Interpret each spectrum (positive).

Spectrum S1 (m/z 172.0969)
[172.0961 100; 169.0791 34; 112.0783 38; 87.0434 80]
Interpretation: Composition C8H14NO3+; not identified further. Estimated probability 0.91. Observed at 550 s.
Fragment ions: 87.0434 C4H7O2+; 172.0961 C8H14NO3+ precursor

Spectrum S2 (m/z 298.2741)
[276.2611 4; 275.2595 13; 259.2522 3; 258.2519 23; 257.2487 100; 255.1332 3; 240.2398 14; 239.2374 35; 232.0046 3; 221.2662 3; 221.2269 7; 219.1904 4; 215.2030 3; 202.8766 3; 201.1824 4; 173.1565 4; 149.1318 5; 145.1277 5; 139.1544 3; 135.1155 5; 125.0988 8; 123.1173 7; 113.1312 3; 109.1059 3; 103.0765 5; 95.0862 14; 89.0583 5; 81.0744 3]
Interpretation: Composition C18H36NO2+; not identified further. Estimated probability 0.95. Observed at 465 s.
Fragment ions: 95.0862 C7H11+; 103.0765 C5H11O2+; 123.1173 C9H15+; 135.1155 C10H15+; 149.1318 C11H17+; 221.2269 C16H29+; 239.2374 C16H31O+; 257.2487 C16H33O2+

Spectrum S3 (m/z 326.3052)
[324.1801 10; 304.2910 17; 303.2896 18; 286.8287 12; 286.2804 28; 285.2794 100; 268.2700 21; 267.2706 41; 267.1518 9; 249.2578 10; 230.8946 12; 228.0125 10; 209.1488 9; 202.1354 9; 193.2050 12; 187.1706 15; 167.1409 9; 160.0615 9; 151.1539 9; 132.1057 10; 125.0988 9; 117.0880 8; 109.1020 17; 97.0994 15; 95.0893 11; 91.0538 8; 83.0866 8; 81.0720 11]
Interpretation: Composition C20H40NO2+; not identified further. Estimated probability 0.98. Observed at 500 s.
Fragment ions: 83.0866 C6H11+; 91.0538 C7H7+; 109.1020 C8H13+; 187.1706 C11H23O2+; 249.2578 C18H33+; 267.2706 C18H35O+; 285.2794 C18H37O2+

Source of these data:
Organism: Homo sapiens
Mass spectrometer: maXis (Bruker Daltonics maXis series)
Preparation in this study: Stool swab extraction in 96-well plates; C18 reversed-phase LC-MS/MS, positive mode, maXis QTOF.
Sample: material: human stool
Project: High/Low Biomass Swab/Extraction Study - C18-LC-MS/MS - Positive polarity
